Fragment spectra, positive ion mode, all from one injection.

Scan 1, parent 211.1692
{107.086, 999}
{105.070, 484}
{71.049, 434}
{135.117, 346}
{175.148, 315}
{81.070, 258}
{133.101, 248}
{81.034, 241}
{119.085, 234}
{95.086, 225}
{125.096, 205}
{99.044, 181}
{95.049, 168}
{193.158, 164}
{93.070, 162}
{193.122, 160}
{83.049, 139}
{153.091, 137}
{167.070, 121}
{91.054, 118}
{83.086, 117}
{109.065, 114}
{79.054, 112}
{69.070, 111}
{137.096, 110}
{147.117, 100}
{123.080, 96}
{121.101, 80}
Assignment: C13H23O2+; most likely C13H22O2 as [M+H]+. No structure assigned. (p = 0.90). Retention 233 s.
Structure candidates for C13H22O2 [M+H]+, most likely first: 0.09 CC(=O)CCC=C(C)CCC(=O)C(C)C (in silico); 0.07 C=C1CCC(O)C(C)(C)C1CCC(C)=O; 0.04 4-(4-hydroxy-2,6,6-trimethylcyclohexen-1-yl)butan-2-one, CC(=O)CCC1=C(C)CC(O)CC1(C)C; 0.80 none of these
Annotated peaks: 69.070 C5H9+; 71.049 C4H7O+; 79.054 C6H7+; 81.034 C5H5O+; 81.070 C6H9+; 83.049 C5H7O+; 83.086 C6H11+; 91.054 C7H7+; 93.070 C7H9+; 95.049 C6H7O+; 95.086 C7H11+; 99.044 C5H7O2+; 105.070 C8H9+; 107.086 C8H11+; 109.065 C7H9O+; 121.101 C9H13+ (C4H10O2 lost); 123.080 C8H11O+ (C5H12O lost); 125.096 C8H13O+ (C5H10O lost); 133.101 C10H13+ (C3H10O2 lost); 135.117 C10H15+ (C3H8O2 lost); 137.096 C9H13O+ (C4H10O lost); 147.117 C11H15+ (C2H8O2 lost); 153.091 C9H13O2+ (C4H10 lost); 175.148 C13H19+ (2 H2O lost); 193.158 C13H21O+ (H2O lost)

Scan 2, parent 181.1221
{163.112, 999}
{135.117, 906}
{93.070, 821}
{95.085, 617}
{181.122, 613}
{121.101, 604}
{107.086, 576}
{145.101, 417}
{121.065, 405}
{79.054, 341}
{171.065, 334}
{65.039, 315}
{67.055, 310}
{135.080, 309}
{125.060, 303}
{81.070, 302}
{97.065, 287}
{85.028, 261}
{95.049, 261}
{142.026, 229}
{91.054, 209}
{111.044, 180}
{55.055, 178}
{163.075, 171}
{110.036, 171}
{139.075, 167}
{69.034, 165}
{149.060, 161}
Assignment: C11H17O2+; most likely C11H16O2 as [M+H]+. No structure assigned. (p = 0.85). Retention 234 s.
Structure candidates for C11H16O2 [M+H]+, most likely first: 0.46 Dihydroactinidiolide, CC1(C)CCCC2(C)OC(=O)C=C12; 0.08 2-[(E)-hex-1-enyl]-2,3-dihydropyran-6-one, CCCCC=CC1CC=CC(=O)O1; 0.46 none of these
Annotated peaks: 55.055 C4H7+; 65.039 C5H5+; 67.055 C5H7+; 69.034 C4H5O+; 79.054 C6H7+; 81.070 C6H9+; 85.028 C4H5O2+ (C7H12 lost); 91.054 C7H7+ (C4H10O2 lost); 93.070 C7H9+ (C4H8O2 lost); 95.049 C6H7O+ (C5H10O lost); 95.085 C7H11+ (C4H6O2 lost); 97.065 C6H9O+ (C5H8O lost); 107.086 C8H11+ (C3H6O2 lost); 110.036 C6H6O2+•; 111.044 C6H7O2+ (C5H10 lost); 121.065 C8H9O+ (C3H8O lost); 121.101 C9H13+ (C2H4O2 lost); 125.060 C7H9O2+ (C4H8 lost); 135.080 C9H11O+ (C2H6O lost); 135.117 C10H15+ (CH2O2 lost); 139.075 C8H11O2+ (C3H6 lost); 145.101 C11H13+ (2 H2O lost); 163.112 C11H15O+ (H2O lost); 181.122 C11H17O2+ precursor

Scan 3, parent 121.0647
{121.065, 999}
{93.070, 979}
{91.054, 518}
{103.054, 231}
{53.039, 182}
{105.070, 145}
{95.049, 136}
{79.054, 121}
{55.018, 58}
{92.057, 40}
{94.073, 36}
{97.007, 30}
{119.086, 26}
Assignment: Composition C8H9O+; not identified further. Likely class: Benzene and substituted derivatives. (p = 1.00). Retention 235 s.
Annotated peaks: 53.039 C4H5+ (C4H4O lost); 55.018 C3H3O+ (C5H6 lost); 79.054 C6H7+ (C2H2O lost); 91.054 C7H7+ (CH2O lost); 93.070 C7H9+ (CO lost); 95.049 C6H7O+ (C2H2 lost); 103.054 C8H7+ (H2O lost); 121.065 C8H9O+ precursor

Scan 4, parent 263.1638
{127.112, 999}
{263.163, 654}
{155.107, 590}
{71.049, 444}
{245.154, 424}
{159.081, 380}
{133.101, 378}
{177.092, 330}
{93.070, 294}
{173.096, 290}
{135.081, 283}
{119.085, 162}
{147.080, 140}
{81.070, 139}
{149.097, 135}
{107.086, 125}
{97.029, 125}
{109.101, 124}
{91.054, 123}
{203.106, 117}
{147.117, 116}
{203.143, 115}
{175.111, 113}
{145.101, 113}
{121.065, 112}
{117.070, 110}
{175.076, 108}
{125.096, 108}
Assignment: Composition C16H23O3+; not identified further. (p = 1.00). Retention 238 s.
Annotated peaks: 71.049 C4H7O+; 81.070 C6H9+; 91.054 C7H7+; 93.070 C7H9+; 97.029 C5H5O2+; 107.086 C8H11+; 109.101 C8H13+; 117.070 C9H9+; 119.085 C9H11+; 121.065 C8H9O+; 125.096 C8H13O+; 127.112 C8H15O+; 133.101 C10H13+; 135.081 C9H11O+; 145.101 C11H13+; 147.080 C10H11O+; 147.117 C11H15+; 149.097 C10H13O+; 155.107 C9H15O2+; 159.081 C11H11O+; 173.096 C12H13O+ (C4H10O2 lost); 175.076 C11H11O2+ (C5H12O lost); 175.111 C12H15O+ (C4H8O2 lost); 177.092 C11H13O2+ (C5H10O lost); 203.143 C14H19O+ (C2H4O2 lost); 245.154 C16H21O2+ (H2O lost); 263.163 C16H23O3+ precursor

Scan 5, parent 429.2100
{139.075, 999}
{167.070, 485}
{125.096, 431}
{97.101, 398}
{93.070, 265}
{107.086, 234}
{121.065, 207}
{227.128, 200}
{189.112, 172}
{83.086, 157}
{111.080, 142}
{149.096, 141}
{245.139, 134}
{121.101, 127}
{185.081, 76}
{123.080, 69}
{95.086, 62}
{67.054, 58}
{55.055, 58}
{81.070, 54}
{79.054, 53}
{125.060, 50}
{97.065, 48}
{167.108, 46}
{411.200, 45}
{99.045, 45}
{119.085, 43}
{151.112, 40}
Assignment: Composition C21H33O9+; not identified further. (p = 0.95). Retention 241 s.
Annotated peaks: 55.055 C4H7+; 67.054 C5H7+; 79.054 C6H7+; 81.070 C6H9+; 83.086 C6H11+; 93.070 C7H9+; 95.086 C7H11+; 97.065 C6H9O+; 97.101 C7H13+; 99.045 C5H7O2+; 107.086 C8H11+; 111.080 C7H11O+; 119.085 C9H11+; 121.065 C8H9O+; 121.101 C9H13+; 123.080 C8H11O+; 125.060 C7H9O2+; 125.096 C8H13O+; 139.075 C8H11O2+; 149.096 C10H13O+; 151.112 C10H15O+; 167.070 C9H11O3+; 185.081 C9H13O4+; 189.112 C9H17O4+; 227.128 C12H19O4+; 245.139 C12H21O5+; 411.200 C21H31O8+ (H2O lost)

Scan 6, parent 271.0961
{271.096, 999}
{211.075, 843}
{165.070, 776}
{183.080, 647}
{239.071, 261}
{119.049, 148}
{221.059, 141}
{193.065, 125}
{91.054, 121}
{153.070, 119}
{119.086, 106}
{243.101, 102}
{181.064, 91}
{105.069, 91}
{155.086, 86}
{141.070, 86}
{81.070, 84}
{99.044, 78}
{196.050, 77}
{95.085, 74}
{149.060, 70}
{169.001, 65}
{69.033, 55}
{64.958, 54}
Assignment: C16H15O4+; most likely C16H14O4 as [M+H]+. No structure assigned. Likely class: Stilbenes. (p = 0.91). Retention 242 s.
Structure candidates for C16H14O4 [M+H]+, most likely first: 0.12 COc1cc(C=Cc2ccc(O)c(C=O)c2)ccc1O; 0.05 COc1cc(C=Cc2ccc(O)cc2)cc(C=O)c1O (in silico); 0.83 none of these
Annotated peaks: 69.033 C4H5O+; 81.070 C6H9+; 91.054 C7H7+; 99.044 C5H7O2+; 105.069 C8H9+; 119.049 C8H7O+; 119.086 C9H11+; 141.070 C11H9+; 149.060 C9H9O2+; 153.070 C12H9+; 155.086 C12H11+; 165.070 C13H9+; 181.064 C13H9O+ (C3H6O3 lost); 183.080 C13H11O+ (C3H4O3 lost); 193.065 C14H9O+ (C2H6O3 lost); 211.075 C14H11O2+ (C2H4O2 lost); 221.059 C15H9O2+ (CH6O2 lost); 239.071 C15H11O3+ (CH4O lost); 243.101 C15H15O3+ (CO lost); 271.096 C16H15O4+ precursor

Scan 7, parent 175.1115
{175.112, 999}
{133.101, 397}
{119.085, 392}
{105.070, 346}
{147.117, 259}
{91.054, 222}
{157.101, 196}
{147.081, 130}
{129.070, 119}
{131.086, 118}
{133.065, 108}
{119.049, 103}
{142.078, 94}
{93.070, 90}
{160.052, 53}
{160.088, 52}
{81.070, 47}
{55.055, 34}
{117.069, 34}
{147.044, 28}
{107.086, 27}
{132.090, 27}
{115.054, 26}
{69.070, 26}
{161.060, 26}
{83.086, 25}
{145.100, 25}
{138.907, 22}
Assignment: Composition C12H15O+; not identified further. (p = 1.00). Retention 243 s.
Annotated peaks: 55.055 C4H7+; 69.070 C5H9+; 81.070 C6H9+ (C6H6O lost); 83.086 C6H11+ (C6H4O lost); 91.054 C7H7+ (C5H8O lost); 93.070 C7H9+ (C5H6O lost); 105.070 C8H9+ (C4H6O lost); 107.086 C8H11+ (C4H4O lost); 115.054 C9H7+ (C3H8O lost); 117.069 C9H9+ (C3H6O lost); 119.049 C8H7O+ (C4H8 lost); 119.085 C9H11+ (C3H4O lost); 129.070 C10H9+ (C2H6O lost); 131.086 C10H11+ (C2H4O lost); 133.065 C9H9O+ (C3H6 lost); 133.101 C10H13+ (C2H2O lost); 142.078 C11H10+•; 145.100 C11H13+ (CH2O lost); 147.081 C10H11O+ (C2H4 lost); 147.117 C11H15+ (CO lost); 157.101 C12H13+ (H2O lost); 160.088 C11H12O+•; 175.112 C12H15O+ precursor

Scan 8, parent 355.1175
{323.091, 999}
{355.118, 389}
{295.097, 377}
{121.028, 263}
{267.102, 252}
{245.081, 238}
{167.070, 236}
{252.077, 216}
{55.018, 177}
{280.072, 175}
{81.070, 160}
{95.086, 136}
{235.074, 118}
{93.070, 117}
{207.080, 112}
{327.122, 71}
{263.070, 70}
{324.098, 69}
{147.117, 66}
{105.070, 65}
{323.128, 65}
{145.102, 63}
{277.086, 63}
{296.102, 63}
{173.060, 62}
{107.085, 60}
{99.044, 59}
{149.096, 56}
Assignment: C20H19O6+; most likely C20H18O6 as [M+H]+. No structure assigned. (p = 0.75). Retention 244 s.
Annotated peaks: 55.018 C3H3O+; 81.070 C6H9+; 93.070 C7H9+; 95.086 C7H11+; 99.044 C5H7O2+; 105.070 C8H9+; 107.085 C8H11+; 121.028 C7H5O2+; 145.102 C11H13+; 149.096 C10H13O+; 167.070 C9H11O3+; 173.060 C11H9O2+; 207.080 C15H11O+; 235.074 C16H11O2+; 245.081 C14H13O4+; 263.070 C17H11O3+ (C3H8O3 lost); 267.102 C17H15O3+ (C3H4O3 lost); 277.086 C18H13O3+ (C2H6O3 lost); 280.072 C17H12O4+•; 295.097 C18H15O4+ (C2H4O2 lost); 323.091 C19H15O5+ (CH4O lost); 327.122 C19H19O5+ (CO lost); 355.118 C20H19O6+ precursor

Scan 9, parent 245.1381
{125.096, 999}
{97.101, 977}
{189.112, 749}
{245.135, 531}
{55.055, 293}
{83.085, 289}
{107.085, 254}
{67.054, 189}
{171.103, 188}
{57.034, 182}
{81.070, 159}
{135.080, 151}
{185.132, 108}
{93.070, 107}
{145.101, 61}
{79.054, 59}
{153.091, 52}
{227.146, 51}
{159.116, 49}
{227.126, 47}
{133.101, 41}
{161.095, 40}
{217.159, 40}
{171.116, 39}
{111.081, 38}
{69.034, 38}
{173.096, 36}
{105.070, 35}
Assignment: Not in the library, but it fragments like Diethyl 2-methyl-3-oxosuccinate (CCOC(=O)C(=O)C(C)C(=O)OCC) offset by +42.0470 = +C3H6. (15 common, 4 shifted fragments) So [M+H]+ of C12H20O5. The formula is firmer than the structure. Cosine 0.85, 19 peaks. Retention 245 s.
Annotated peaks: 55.055 C4H7+; 57.034 C3H5O+; 67.054 C5H7+; 69.034 C4H5O+; 79.054 C6H7+; 81.070 C6H9+; 83.085 C6H11+; 93.070 C7H9+; 97.101 C7H13+; 107.085 C8H11+; 111.081 C7H11O+; 125.096 C8H13O+; 135.080 C9H11O+; 153.091 C9H13O2+ (C3H8O3 lost); 161.095 C11H13O+ (CH8O4 lost); 189.112 C9H17O4+ (C3H4O lost)

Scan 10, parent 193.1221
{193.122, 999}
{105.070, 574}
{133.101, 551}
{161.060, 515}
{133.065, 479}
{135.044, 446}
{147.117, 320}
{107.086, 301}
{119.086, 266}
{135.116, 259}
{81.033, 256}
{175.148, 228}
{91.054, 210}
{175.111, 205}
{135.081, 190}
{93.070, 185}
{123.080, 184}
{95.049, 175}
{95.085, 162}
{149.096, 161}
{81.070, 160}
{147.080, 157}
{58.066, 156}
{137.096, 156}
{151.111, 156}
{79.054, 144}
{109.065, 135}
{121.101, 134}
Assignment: Composition C12H17O2+; not identified further. (p = 1.00). Retention 246 s.
Annotated peaks: 79.054 C6H7+; 81.033 C5H5O+; 81.070 C6H9+; 91.054 C7H7+; 93.070 C7H9+; 95.049 C6H7O+ (C6H10O lost); 95.085 C7H11+ (C5H6O2 lost); 105.070 C8H9+ (C4H8O2 lost); 107.086 C8H11+ (C4H6O2 lost); 109.065 C7H9O+ (C5H8O lost); 119.086 C9H11+ (C3H6O2 lost); 121.101 C9H13+ (C3H4O2 lost); 123.080 C8H11O+ (C4H6O lost); 133.065 C9H9O+ (C3H8O lost); 133.101 C10H13+ (C2H4O2 lost); 135.044 C8H7O2+ (C4H10 lost); 135.081 C9H11O+ (C3H6O lost); 135.116 C10H15+ (C2H2O2 lost); 137.096 C9H13O+ (C3H4O lost); 147.080 C10H11O+ (C2H6O lost); 147.117 C11H15+ (CH2O2 lost); 149.096 C10H13O+ (C2H4O lost); 151.111 C10H15O+ (C2H2O lost); 175.111 C12H15O+ (H2O lost); 193.122 C12H17O2+ precursor

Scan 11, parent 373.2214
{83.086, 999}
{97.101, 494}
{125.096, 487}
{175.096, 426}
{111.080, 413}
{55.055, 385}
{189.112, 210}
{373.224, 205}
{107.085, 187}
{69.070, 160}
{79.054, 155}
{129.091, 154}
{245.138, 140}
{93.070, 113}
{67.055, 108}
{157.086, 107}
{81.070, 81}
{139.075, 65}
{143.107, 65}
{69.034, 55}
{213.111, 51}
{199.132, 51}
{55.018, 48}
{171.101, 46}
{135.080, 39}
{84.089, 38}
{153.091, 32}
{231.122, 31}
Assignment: Tentative composition C19H33O7+. (p = 0.88). Retention 247 s.
Annotated peaks: 55.018 C3H3O+; 55.055 C4H7+; 67.055 C5H7+; 69.034 C4H5O+; 69.070 C5H9+; 79.054 C6H7+; 81.070 C6H9+; 83.086 C6H11+; 93.070 C7H9+; 97.101 C7H13+; 107.085 C8H11+; 111.080 C7H11O+; 125.096 C8H13O+; 129.091 C7H13O2+; 139.075 C8H11O2+; 143.107 C8H15O2+; 157.086 C8H13O3+; 171.101 C9H15O3+; 175.096 C8H15O4+; 189.112 C9H17O4+; 199.132 C11H19O3+; 245.138 C12H21O5+; 373.224 C19H33O7+ precursor

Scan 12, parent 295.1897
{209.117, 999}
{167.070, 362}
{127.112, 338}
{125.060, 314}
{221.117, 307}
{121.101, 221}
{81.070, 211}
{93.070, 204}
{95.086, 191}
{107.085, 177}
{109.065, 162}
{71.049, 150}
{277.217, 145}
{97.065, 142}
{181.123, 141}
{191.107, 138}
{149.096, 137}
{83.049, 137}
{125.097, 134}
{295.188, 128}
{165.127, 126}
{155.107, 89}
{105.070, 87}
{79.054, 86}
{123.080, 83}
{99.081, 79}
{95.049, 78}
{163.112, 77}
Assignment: C17H27O4+; most likely C17H26O4 as [M+H]+. No structure assigned. (p = 0.84). Retention 248 s.
Annotated peaks: 71.049 C4H7O+; 79.054 C6H7+; 81.070 C6H9+; 83.049 C5H7O+; 93.070 C7H9+; 95.049 C6H7O+; 95.086 C7H11+; 97.065 C6H9O+; 99.081 C6H11O+; 105.070 C8H9+; 107.085 C8H11+; 109.065 C7H9O+; 121.101 C9H13+; 123.080 C8H11O+; 125.060 C7H9O2+; 125.097 C8H13O+; 127.112 C8H15O+; 149.096 C10H13O+; 155.107 C9H15O2+; 163.112 C11H15O+; 165.127 C11H17O+; 167.070 C9H11O3+; 181.123 C11H17O2+; 191.107 C12H15O2+; 209.117 C12H17O3+ (C5H10O lost); 221.117 C13H17O3+ (C4H10O lost); 295.188 C17H27O4+ precursor

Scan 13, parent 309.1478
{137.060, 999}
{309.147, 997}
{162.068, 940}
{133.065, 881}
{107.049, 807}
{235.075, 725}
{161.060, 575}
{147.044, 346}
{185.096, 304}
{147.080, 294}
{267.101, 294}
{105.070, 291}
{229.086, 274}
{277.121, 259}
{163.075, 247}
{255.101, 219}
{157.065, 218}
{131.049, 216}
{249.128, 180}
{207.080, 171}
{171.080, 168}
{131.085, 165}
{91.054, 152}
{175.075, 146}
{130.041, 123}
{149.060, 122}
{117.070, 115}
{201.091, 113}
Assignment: Composition C20H21O3+; not identified further. (p = 0.98). Retention 250 s.
Annotated peaks: 91.054 C7H7+; 105.070 C8H9+; 107.049 C7H7O+; 117.070 C9H9+; 130.041 C9H6O+•; 131.049 C9H7O+; 131.085 C10H11+; 133.065 C9H9O+; 137.060 C8H9O2+; 147.044 C9H7O2+; 147.080 C10H11O+; 149.060 C9H9O2+; 157.065 C11H9O+; 161.060 C10H9O2+; 162.068 C10H10O2+•; 163.075 C10H11O2+; 171.080 C12H11O+; 175.075 C11H11O2+; 185.096 C13H13O+; 201.091 C13H13O2+; 207.080 C15H11O+; 229.086 C14H13O3+ (C6H8 lost); 235.075 C16H11O2+ (C4H10O lost); 249.128 C18H17O+ (C2H4O2 lost); 255.101 C16H15O3+ (C4H6 lost); 267.101 C17H15O3+ (C3H6 lost); 277.121 C19H17O2+ (CH4O lost); 309.147 C20H21O3+ precursor

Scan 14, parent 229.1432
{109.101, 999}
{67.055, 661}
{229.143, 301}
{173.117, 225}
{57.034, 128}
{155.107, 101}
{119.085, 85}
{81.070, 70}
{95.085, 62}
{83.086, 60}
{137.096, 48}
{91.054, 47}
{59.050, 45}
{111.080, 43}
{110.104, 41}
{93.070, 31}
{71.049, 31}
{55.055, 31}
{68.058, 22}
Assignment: C12H21O4+; most likely C12H20O4 as [M+H]+. No structure assigned. (p = 0.96). Retention 250 s.
Annotated peaks: 57.034 C3H5O+; 59.050 C3H7O+; 67.055 C5H7+; 81.070 C6H9+; 83.086 C6H11+; 91.054 C7H7+; 95.085 C7H11+; 109.101 C8H13+; 111.080 C7H11O+; 119.085 C9H11+; 137.096 C9H13O+ (C3H8O3 lost); 155.107 C9H15O2+ (C3H6O2 lost); 173.117 C9H17O3+ (C3H4O lost); 229.143 C12H21O4+ precursor

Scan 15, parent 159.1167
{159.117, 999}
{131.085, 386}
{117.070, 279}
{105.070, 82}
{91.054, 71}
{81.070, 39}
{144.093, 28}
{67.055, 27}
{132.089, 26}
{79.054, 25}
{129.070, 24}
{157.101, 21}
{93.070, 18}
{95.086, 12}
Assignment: Composition C12H15+; not identified further. (p = 1.00). Retention 251 s.
Annotated peaks: 67.055 C5H7+ (C7H8 lost); 79.054 C6H7+ (C6H8 lost); 81.070 C6H9+ (C6H6 lost); 91.054 C7H7+ (C5H8 lost); 93.070 C7H9+ (C5H6 lost); 105.070 C8H9+ (C4H6 lost); 117.070 C9H9+ (C3H6 lost); 129.070 C10H9+ (C2H6 lost); 131.085 C10H11+ (C2H4 lost); 159.117 C12H15+ precursor

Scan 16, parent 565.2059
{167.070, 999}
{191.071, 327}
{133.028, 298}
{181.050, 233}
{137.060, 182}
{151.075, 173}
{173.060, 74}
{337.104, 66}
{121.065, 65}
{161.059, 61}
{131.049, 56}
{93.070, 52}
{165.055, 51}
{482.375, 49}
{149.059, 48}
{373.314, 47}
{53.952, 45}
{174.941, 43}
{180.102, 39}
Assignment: Composition C31H33O10+; not identified further. (p = 0.93). Retention 251 s.
Annotated peaks: 93.070 C7H9+; 121.065 C8H9O+; 131.049 C9H7O+; 133.028 C8H5O2+; 137.060 C8H9O2+; 149.059 C9H9O2+; 151.075 C9H11O2+; 161.059 C10H9O2+; 165.055 C9H9O3+; 167.070 C9H11O3+; 173.060 C11H9O2+; 181.050 C9H9O4+; 191.071 C11H11O3+

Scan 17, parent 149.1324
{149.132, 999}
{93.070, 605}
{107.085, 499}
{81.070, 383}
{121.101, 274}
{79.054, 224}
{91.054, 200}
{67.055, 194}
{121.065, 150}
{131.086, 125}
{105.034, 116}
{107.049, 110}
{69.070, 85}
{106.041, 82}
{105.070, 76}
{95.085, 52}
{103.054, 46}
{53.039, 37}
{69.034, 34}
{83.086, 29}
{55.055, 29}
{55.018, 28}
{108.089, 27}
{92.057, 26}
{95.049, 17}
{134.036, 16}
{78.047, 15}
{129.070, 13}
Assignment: Composition C11H17+; not identified further. (p = 1.00). Retention 251 s.
Annotated peaks: 53.039 C4H5+ (C7H12 lost); 55.055 C4H7+ (C7H10 lost); 67.055 C5H7+ (C6H10 lost); 69.070 C5H9+ (C6H8 lost); 79.054 C6H7+ (C5H10 lost); 81.070 C6H9+ (C5H8 lost); 83.086 C6H11+ (C5H6 lost); 91.054 C7H7+ (C4H10 lost); 93.070 C7H9+ (C4H8 lost); 95.085 C7H11+ (C4H6 lost); 105.070 C8H9+ (C3H8 lost); 107.085 C8H11+ (C3H6 lost); 121.101 C9H13+ (C2H4 lost); 149.132 C11H17+ precursor

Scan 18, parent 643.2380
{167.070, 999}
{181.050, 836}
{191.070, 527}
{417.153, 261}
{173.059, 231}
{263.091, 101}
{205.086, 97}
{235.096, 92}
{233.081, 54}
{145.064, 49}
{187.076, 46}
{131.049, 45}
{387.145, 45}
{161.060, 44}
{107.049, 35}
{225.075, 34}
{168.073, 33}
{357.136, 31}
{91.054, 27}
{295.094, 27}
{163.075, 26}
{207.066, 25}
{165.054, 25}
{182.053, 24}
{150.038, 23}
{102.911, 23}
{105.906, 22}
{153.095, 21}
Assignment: C33H39O13+; most likely C33H38O13 as [M+H]+. No structure assigned. Likely class: Furanoid lignans. (p = 0.88). Retention 253 s.
Annotated peaks: 131.049 C9H7O+; 145.064 C10H9O+; 161.060 C10H9O2+; 167.070 C9H11O3+; 173.059 C11H9O2+; 181.050 C9H9O4+; 191.070 C11H11O3+; 205.086 C12H13O3+; 233.081 C13H13O4+; 235.096 C13H15O4+; 263.091 C14H15O5+; 387.145 C21H23O7+; 417.153 C22H25O8+

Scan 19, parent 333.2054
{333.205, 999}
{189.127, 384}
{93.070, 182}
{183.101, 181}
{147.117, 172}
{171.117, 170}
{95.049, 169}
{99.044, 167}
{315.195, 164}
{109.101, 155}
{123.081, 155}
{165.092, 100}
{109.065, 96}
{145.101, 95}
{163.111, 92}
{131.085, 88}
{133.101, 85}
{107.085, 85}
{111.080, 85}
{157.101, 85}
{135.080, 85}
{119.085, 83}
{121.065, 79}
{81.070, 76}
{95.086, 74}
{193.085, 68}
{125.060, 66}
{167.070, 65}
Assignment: Composition C20H29O4+; not identified further. (p = 1.00). Retention 254 s.
Annotated peaks: 81.070 C6H9+; 93.070 C7H9+; 95.049 C6H7O+; 95.086 C7H11+; 99.044 C5H7O2+; 107.085 C8H11+; 109.065 C7H9O+; 109.101 C8H13+; 111.080 C7H11O+; 119.085 C9H11+; 121.065 C8H9O+; 123.081 C8H11O+; 125.060 C7H9O2+; 131.085 C10H11+; 133.101 C10H13+; 135.080 C9H11O+; 145.101 C11H13+; 147.117 C11H15+; 157.101 C12H13+; 163.111 C11H15O+; 165.092 C10H13O2+; 167.070 C9H11O3+; 171.117 C13H15+; 183.101 C10H15O3+; 189.127 C13H17O+; 193.085 C11H13O3+; 315.195 C20H27O3+ (H2O lost); 333.205 C20H29O4+ precursor

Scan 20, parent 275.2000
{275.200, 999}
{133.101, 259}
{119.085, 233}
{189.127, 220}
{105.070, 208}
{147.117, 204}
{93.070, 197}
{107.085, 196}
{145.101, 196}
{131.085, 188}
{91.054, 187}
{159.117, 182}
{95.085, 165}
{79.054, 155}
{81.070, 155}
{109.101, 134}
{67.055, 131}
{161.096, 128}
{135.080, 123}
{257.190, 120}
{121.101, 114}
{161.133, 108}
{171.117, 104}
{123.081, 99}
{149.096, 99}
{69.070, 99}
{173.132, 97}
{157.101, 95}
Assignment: Composition C18H27O2+; not identified further. Likely class: Fatty Acyls. (p = 1.00). Retention 255 s.
Annotated peaks: 67.055 C5H7+; 69.070 C5H9+; 79.054 C6H7+; 81.070 C6H9+; 91.054 C7H7+; 93.070 C7H9+; 95.085 C7H11+; 105.070 C8H9+; 107.085 C8H11+; 109.101 C8H13+; 119.085 C9H11+; 121.101 C9H13+; 123.081 C8H11O+; 131.085 C10H11+; 133.101 C10H13+; 135.080 C9H11O+; 145.101 C11H13+; 147.117 C11H15+; 149.096 C10H13O+; 157.101 C12H13+; 159.117 C12H15+; 161.096 C11H13O+; 161.133 C12H17+; 171.117 C13H15+; 173.132 C13H17+; 189.127 C13H17O+ (C5H10O lost); 257.190 C18H25O+ (H2O lost); 275.200 C18H27O2+ precursor

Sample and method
Sample origin: Homo sapiens
Acquired on: Q Exactive
Study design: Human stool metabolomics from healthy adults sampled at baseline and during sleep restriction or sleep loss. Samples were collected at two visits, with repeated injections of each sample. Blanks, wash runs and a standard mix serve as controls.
This injection: extract: ethanol-water (9:1); material: stool; time: visit 1; method: C18 reverse phase, positive mode, Q Exactive; treatment: sleep restriction/sleep loss
Study: ONR Primary - Stool
